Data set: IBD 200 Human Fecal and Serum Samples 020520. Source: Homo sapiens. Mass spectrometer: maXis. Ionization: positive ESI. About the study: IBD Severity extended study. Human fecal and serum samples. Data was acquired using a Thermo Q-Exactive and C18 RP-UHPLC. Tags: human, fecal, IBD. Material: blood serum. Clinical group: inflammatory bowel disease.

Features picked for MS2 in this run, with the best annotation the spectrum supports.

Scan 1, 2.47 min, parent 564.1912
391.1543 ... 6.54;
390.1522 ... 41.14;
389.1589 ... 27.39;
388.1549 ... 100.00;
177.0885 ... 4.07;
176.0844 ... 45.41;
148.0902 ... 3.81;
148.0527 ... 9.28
C25H31ClN5O8+; most likely C25H30ClN5O8 as [M+H]+. No structure assigned. Class: Diazinanes. Confidence 0.98.
Peaks: 148.0527: C6H11ClNO+; 176.0844: C8H15ClNO+
Ranked candidates for C25H30ClN5O8 [M+H]+: O=C(O)C1OC(Oc2ccc(N3CCN(CCCn4nc5ccccn5c4=O)CC3)cc2Cl)C(O)C(O)C1O (in silico), p=0.21; none of these, p=0.79

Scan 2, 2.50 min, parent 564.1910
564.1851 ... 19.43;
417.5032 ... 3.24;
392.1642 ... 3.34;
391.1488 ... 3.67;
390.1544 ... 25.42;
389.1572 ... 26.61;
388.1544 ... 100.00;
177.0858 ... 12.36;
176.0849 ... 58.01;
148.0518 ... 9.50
C25H31ClN5O8+; most likely C25H30ClN5O8 as [M+H]+. No structure assigned. Class: Diazinanes. Confidence 0.98.
Peaks: 148.0518: C6H11ClNO+; 564.1851: C25H31ClN5O8+ precursor
Ranked candidates for C25H30ClN5O8 [M+H]+: O=C(O)C1OC(Oc2ccc(N3CCN(CCCn4nc5ccccn5c4=O)CC3)cc2Cl)C(O)C(O)C1O (in silico), p=0.21; none of these, p=0.79

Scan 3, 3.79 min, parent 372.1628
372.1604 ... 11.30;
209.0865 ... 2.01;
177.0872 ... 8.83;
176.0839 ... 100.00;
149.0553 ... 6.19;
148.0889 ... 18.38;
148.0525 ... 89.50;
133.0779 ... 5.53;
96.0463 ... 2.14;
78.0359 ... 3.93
Trazodone, O=c1n(CCCN2CCN(c3cccc(Cl)c3)CC2)nc2ccccn12; C19H22ClN5O, [M+H]+. No standard was run. Class: Diazinanes. Confidence 0.99.
Peaks: 133.0779: C7H14Cl+; 148.0525: C6H11ClNO+; 148.0889: C7H15ClN+; 176.0839: C8H15ClNO+ (C11H8N4 lost); 372.1604: C19H23ClN5O+ precursor
Ranked candidates for C19H22ClN5O [M+H]+: Trazodone, O=c1n(CCCN2CCN(c3cccc(Cl)c3)CC2)nc2ccccn12, p=0.99; none of these, p=0.01

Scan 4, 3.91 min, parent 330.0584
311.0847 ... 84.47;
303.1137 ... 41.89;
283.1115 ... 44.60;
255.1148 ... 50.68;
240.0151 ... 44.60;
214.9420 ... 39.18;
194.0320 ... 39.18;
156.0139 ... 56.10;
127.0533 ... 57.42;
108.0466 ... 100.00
No annotation.

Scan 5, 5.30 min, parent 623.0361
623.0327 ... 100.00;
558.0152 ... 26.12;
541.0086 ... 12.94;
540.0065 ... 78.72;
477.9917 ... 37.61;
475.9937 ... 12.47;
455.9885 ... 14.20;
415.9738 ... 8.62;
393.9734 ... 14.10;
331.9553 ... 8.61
No annotation.

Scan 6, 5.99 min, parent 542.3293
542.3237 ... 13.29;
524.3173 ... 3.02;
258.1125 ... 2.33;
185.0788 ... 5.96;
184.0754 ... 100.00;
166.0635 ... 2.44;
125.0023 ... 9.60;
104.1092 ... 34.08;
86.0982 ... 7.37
LPC 20:5, C28H48NO7P, [M+H]+ (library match). Belongs to lysophosphatidylcholine.
Peaks: 184.0754: C12H10NO+; 258.1125: C15H16NO3+; 542.3237: C28H49NO7P+ precursor

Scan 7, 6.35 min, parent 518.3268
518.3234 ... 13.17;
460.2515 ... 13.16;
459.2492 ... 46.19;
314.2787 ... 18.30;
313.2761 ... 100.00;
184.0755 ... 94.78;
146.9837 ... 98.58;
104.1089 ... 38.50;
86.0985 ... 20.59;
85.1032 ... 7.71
The ion is C24H50NNaO7P+. Class: Glycerophospholipids. Confidence 1.00.
Peaks: 146.9837: C4H4O4P+; 184.0755: C12H10NO+; 313.2761: C22H35N+•; 459.2492: C21H41NaO7P+ (C3H9N lost); 518.3234: C24H50NNaO7P+ precursor

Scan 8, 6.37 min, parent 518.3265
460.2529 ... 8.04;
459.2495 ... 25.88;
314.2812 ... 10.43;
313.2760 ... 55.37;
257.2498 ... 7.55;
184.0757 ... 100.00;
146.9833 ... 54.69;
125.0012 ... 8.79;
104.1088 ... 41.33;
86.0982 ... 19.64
The ion is C24H50NNaO7P+. Class: Glycerophospholipids. Confidence 1.00.
Peaks: 146.9833: C4H4O4P+; 184.0757: C12H10NO+; 313.2760: C22H35N+•; 459.2495: C21H41NaO7P+ (C3H9N lost)

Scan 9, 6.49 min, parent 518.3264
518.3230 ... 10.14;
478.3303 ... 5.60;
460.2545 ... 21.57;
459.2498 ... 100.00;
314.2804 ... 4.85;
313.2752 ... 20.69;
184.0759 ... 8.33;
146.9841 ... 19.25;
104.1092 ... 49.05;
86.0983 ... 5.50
Lipid LPC 16:0 (C24H50NO7P, [M+Na]+); chains and positions are not fixed. Confidence 0.96.
Peaks: 146.9841: C4H4O4P+; 184.0759: C12H10NO+; 313.2752: C19H37O3+; 459.2498: C21H41NaO7P+ (C3H9N lost); 478.3303: C24H49NO6P+ (HNaO lost); 518.3230: C24H50NNaO7P+ precursor

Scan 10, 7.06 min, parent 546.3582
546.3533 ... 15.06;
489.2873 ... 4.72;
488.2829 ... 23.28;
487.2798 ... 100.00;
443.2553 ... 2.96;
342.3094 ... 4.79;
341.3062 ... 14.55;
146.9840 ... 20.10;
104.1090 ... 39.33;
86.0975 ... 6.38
LPC 18:0, C26H54NO7P, [M+Na]+ (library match). Belongs to lysophosphatidylcholine.
Peaks: 146.9840: C4H4O4P+; 341.3062: C21H41O3+; 487.2798: C23H45NaO7P+ (C3H9N lost); 546.3533: C26H54NNaO7P+ precursor

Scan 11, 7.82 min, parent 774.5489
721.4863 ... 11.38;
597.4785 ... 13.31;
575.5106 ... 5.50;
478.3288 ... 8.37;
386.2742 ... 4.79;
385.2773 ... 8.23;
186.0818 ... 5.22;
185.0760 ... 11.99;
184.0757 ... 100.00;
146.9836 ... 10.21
The ion is C45H77NO7P+. Class: Glycerophospholipids. Confidence 0.91.
Peaks: 146.9836: C4H4O4P+; 184.0757: C12H10NO+

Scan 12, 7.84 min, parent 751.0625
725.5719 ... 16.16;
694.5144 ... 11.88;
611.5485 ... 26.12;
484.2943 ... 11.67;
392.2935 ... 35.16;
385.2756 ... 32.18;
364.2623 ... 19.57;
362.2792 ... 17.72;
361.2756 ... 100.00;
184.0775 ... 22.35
Unassigned.

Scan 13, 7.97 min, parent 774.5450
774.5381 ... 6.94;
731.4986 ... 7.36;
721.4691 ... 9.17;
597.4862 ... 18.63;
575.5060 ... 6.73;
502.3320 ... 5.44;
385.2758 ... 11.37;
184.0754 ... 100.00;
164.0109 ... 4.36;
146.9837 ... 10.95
The ion is C45H77NO7P+. Class: Glycerophospholipids. Confidence 0.91.
Peaks: 146.9837: C4H4O4P+; 164.0109: C4H7NO4P+; 184.0754: C12H10NO+; 731.4986: C43H72O7P+ (C2H5N lost); 774.5381: C45H77NO7P+ precursor

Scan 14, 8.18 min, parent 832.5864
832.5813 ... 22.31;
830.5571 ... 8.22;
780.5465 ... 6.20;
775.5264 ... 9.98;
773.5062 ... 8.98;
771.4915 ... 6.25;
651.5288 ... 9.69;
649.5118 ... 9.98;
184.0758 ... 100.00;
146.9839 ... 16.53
C48H83NO8P+; most likely C48H82NO8P as [M+H]+. No structure assigned. Class: Glycerophospholipids. Confidence 0.91.
Peaks: 146.9839: C4H4O4P+; 184.0758: C12H10NO+; 775.5264: C45H76O8P+ (C3H7N lost); 832.5813: C48H83NO8P+ precursor

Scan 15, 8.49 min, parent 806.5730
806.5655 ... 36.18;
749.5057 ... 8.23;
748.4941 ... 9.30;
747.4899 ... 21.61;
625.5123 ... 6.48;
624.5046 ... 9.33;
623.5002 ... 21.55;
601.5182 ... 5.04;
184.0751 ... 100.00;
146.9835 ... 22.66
C46H81NO8P+; most likely C46H80NO8P as [M+H]+. No structure assigned. Class: Glycerophospholipids. Confidence 0.94.
Peaks: 146.9835: C4H4O4P+; 184.0751: C12H10NO+; 601.5182: C39H69O4+; 806.5655: C46H81NO8P+ precursor

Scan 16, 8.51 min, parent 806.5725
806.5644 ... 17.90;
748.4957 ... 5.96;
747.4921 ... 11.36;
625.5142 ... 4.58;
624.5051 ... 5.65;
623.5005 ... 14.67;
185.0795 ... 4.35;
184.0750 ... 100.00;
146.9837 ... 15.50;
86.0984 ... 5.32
C46H81NO8P+; most likely C46H80NO8P as [M+H]+. No structure assigned. Class: Glycerophospholipids. Confidence 0.90.
Peaks: 146.9837: C4H4O4P+; 184.0750: C12H10NO+; 625.5142: C34H74O7P+ (C12H7NO lost); 747.4921: C43H72O8P+ (C3H9N lost); 806.5644: C46H81NO8P+ precursor

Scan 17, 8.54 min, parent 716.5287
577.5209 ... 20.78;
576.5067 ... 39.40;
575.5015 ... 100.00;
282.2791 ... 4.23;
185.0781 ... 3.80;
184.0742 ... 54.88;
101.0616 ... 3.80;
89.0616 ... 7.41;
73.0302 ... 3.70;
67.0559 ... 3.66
The ion is C39H75NO8P+. Class: Glycerophospholipids. Confidence 1.00.
Peaks: 184.0742: C5H15NO4P+; 282.2791: C18H36NO+; 575.5015: C37H67O4+ (C2H8NO4P lost); 577.5209: C37H69O4+ (C2H6NO4P lost)

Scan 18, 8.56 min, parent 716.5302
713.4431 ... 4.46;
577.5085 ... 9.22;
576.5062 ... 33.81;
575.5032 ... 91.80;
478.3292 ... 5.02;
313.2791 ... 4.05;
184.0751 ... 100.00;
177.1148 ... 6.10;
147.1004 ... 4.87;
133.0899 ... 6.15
The ion is C39H75NO8P+. Class: Glycerophospholipids. Confidence 1.00.
Peaks: 184.0751: C12H10NO+; 478.3292: C24H49NO6P+; 575.5032: C37H67O4+ (C2H8NO4P lost)

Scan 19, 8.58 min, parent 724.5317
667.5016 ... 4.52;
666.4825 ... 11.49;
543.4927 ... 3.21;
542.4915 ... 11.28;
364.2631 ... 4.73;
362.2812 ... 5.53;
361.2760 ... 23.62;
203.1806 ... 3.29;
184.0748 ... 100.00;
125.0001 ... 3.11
The ion is C41H75NO7P+. Class: Glycerophospholipids. Confidence 0.99.
Peaks: 184.0748: C12H10NO+; 361.2760: C26H35N+•; 364.2631: C25H34NO+; 542.4915: C36H64NO2+ (C5H11O5P lost); 666.4825: C38H69NO6P+ (C3H6O lost)

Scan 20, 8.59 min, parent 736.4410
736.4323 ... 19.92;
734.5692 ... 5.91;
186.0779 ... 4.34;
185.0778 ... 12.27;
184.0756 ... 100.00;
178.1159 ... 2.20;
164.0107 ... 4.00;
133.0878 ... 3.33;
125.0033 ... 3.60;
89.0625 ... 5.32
No annotation.

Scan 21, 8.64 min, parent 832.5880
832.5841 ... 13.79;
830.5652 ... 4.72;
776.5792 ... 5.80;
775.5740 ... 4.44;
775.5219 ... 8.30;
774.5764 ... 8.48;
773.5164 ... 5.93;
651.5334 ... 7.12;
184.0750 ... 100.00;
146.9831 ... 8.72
C48H83NO8P+; most likely C48H82NO8P as [M+H]+. No structure assigned. Class: Glycerophospholipids. Confidence 0.90.
Peaks: 146.9831: C4H4O4P+; 184.0750: C12H10NO+; 774.5764: C46H81NO6P+ (C2H2O2 lost); 832.5841: C48H83NO8P+ precursor

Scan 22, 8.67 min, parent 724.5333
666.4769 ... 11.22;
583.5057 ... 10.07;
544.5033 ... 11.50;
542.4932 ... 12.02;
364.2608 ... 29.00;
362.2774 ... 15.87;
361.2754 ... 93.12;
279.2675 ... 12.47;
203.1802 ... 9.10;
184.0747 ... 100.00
The ion is C41H75NO7P+. Class: Glycerophospholipids. Confidence 0.99.
Peaks: 184.0747: C12H10NO+; 203.1802: C15H23+; 279.2675: C19H35O+; 364.2608: C18H39NO4P+; 542.4932: C36H64NO2+ (C5H11O5P lost); 583.5057: C39H67O3+ (C2H8NO4P lost)

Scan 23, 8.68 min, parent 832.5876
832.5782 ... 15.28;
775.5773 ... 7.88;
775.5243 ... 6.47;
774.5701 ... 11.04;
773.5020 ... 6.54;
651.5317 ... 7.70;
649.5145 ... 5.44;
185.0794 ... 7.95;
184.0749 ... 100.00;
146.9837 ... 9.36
C48H83NO8P+; most likely C48H82NO8P as [M+H]+. No structure assigned. Class: Glycerophospholipids. Confidence 0.90.
Peaks: 146.9837: C4H4O4P+; 184.0749: C12H10NO+; 649.5145: C36H74O7P+ (C12H9NO lost); 775.5243: C45H76O8P+ (C3H7N lost); 832.5782: C48H83NO8P+ precursor

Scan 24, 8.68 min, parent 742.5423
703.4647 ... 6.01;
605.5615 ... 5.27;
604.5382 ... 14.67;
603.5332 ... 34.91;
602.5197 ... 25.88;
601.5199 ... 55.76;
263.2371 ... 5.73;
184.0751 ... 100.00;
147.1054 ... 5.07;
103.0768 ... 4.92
The ion is C41H77NO8P+. Class: Glycerophospholipids. Confidence 0.99.
Peaks: 184.0751: C12H10NO+; 263.2371: C18H31O+; 601.5199: C39H69O4+ (C2H8NO4P lost); 603.5332: C39H71O4+ (C2H6NO4P lost)

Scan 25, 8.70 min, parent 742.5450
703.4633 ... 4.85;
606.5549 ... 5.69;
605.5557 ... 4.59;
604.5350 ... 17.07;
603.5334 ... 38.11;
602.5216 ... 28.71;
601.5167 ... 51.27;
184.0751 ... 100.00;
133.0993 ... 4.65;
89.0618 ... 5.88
PE 36:3, C41H76NO8P, [M+H]+; phosphatidylethanolamine by its class-specific fragments.
Peaks: 601.5167: C39H69O4+ (C2H8NO4P lost); 603.5334: C39H71O4+ (C2H6NO4P lost)

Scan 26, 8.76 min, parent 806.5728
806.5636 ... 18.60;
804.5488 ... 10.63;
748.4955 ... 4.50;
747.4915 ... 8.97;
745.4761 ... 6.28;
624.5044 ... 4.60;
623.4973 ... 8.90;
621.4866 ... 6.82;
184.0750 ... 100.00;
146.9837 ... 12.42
The ion is C46H81NO8P+. Class: Glycerophospholipids. Confidence 0.97.
Peaks: 146.9837: C4H4O4P+; 184.0750: C12H10NO+; 747.4915: C43H72O8P+ (C3H9N lost); 806.5636: C46H81NO8P+ precursor

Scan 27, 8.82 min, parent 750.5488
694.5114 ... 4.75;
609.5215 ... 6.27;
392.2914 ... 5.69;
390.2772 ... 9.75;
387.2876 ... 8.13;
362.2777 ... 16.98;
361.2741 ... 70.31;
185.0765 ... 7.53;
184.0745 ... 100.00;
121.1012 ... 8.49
The ion is C43H77NO7P+. Class: Glycerophospholipids. Confidence 0.96.
Peaks: 121.1012: C9H13+; 184.0745: C12H10NO+; 361.2741: C23H37O3+; 387.2876: C25H39O3+; 392.2914: C20H43NO4P+

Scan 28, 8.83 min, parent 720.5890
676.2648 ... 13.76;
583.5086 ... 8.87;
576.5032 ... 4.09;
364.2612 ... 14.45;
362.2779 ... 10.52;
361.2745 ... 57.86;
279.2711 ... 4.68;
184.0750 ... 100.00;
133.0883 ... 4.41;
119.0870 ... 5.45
Unknown.

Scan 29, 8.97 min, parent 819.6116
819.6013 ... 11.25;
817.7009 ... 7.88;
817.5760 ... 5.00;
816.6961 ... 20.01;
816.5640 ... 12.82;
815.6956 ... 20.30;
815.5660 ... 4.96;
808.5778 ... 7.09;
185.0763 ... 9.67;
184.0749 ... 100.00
Unassigned.

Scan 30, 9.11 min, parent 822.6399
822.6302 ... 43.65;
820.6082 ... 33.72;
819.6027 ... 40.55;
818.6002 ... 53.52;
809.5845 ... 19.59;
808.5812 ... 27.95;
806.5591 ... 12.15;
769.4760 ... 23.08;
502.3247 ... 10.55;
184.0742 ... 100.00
ether phosphatidylcholine; PC O-40:5; C48H88NO7P; [M+H]+.
Peaks: 184.0742: C5H15NO4P+; 822.6302: C48H89NO7P+ precursor
